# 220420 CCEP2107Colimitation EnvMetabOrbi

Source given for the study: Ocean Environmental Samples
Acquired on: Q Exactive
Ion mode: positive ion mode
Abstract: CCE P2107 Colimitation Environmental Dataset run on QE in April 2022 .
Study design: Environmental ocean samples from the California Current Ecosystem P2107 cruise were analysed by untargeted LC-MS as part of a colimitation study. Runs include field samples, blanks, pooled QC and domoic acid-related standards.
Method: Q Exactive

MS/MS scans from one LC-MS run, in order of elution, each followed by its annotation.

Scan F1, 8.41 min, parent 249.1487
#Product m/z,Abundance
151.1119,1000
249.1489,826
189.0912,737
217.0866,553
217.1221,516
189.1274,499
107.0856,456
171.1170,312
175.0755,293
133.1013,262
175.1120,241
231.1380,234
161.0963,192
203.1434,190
Ion formula C15H21O3+; adduct and structure open.
Assigned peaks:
m/z 107.0856 C8H11+
m/z 133.1013 C10H13+
m/z 151.1119 C10H15O+ (C5H6O2 lost)
m/z 161.0963 C11H13O+ (C4H8O2 lost)
m/z 171.1170 C13H15+ (C2H6O3 lost)
m/z 175.0755 C11H11O2+ (C4H10O lost)
m/z 175.1120 C12H15O+ (C3H6O2 lost)
m/z 189.0912 C12H13O2+ (C3H8O lost)
m/z 189.1274 C13H17O+ (C2H4O2 lost)
m/z 203.1434 C14H19O+ (CH2O2 lost)
m/z 217.1221 C14H17O2+ (CH4O lost)
m/z 231.1380 C15H19O2+ (H2O lost)
m/z 249.1489 C15H21O3+ precursor

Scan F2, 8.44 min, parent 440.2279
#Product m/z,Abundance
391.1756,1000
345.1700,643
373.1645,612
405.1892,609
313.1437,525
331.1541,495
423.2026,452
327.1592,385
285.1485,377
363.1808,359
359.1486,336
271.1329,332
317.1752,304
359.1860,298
Ion C22H34NO8+, likely [M+NH4]+ of C22H30O8; structure open.
Assigned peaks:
m/z 313.1437 C19H21O4+
m/z 317.1752 C19H25O4+
m/z 327.1592 C20H23O4+
m/z 331.1541 C19H23O5+
m/z 345.1700 C20H25O5+ (C2H9NO3 lost)
m/z 359.1486 C20H23O6+ (C2H11NO2 lost)
m/z 359.1860 C21H27O5+ (CH7NO3 lost)
m/z 363.1808 C20H27O6+ (C2H7NO2 lost)
m/z 373.1645 C21H25O6+ (CH9NO2 lost)
m/z 391.1756 C21H27O7+ (CH7NO lost)
m/z 423.2026 C22H31O8+ (NH3 lost)

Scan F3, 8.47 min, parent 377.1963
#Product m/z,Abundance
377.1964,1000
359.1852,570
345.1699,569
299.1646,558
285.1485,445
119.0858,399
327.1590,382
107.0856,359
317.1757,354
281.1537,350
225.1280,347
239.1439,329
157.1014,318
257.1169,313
Ion formula C21H29O6+; adduct and structure open.
Assigned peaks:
m/z 107.0856 C8H11+
m/z 119.0858 C9H11+
m/z 157.1014 C12H13+
m/z 225.1280 C16H17O+
m/z 239.1439 C17H19O+
m/z 257.1169 C16H17O3+
m/z 281.1537 C19H21O2+ (C2H8O4 lost)
m/z 285.1485 C18H21O3+ (C3H8O3 lost)
m/z 299.1646 C19H23O3+ (C2H6O3 lost)
m/z 317.1757 C19H25O4+ (C2H4O2 lost)
m/z 327.1590 C20H23O4+ (CH6O2 lost)
m/z 345.1699 C20H25O5+ (CH4O lost)
m/z 359.1852 C21H27O5+ (H2O lost)
m/z 377.1964 C21H29O6+ precursor

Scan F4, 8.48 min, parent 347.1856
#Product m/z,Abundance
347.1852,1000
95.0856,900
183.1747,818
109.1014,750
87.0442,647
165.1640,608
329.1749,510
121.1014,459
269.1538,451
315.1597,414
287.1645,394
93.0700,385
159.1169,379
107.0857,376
Ion formula C20H27O5+; adduct and structure open.
Assigned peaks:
m/z 87.0442 C4H7O2+
m/z 93.0700 C7H9+
m/z 95.0856 C7H11+
m/z 107.0857 C8H11+
m/z 109.1014 C8H13+
m/z 121.1014 C9H13+
m/z 159.1169 C12H15+
m/z 165.1640 C12H21+
m/z 183.1747 C12H23O+
m/z 269.1538 C18H21O2+ (C2H6O3 lost)
m/z 287.1645 C18H23O3+ (C2H4O2 lost)
m/z 315.1597 C19H23O4+ (CH4O lost)
m/z 329.1749 C20H25O4+ (H2O lost)
m/z 347.1852 C20H27O5+ precursor

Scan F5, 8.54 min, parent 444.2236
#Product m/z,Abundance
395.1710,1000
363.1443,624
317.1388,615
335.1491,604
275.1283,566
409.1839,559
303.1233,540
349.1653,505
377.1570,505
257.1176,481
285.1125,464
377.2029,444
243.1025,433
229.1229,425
Ion C21H34NO9+, likely [M+NH4]+ of C21H30O9; structure open.
Assigned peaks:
m/z 229.1229 C15H17O2+
m/z 243.1025 C15H15O3+
m/z 317.1388 C18H21O5+
m/z 335.1491 C18H23O6+
m/z 349.1653 C19H25O6+ (C2H9NO3 lost)
m/z 363.1443 C19H23O7+ (C2H11NO2 lost)
m/z 395.1710 C20H27O8+ (CH7NO lost)
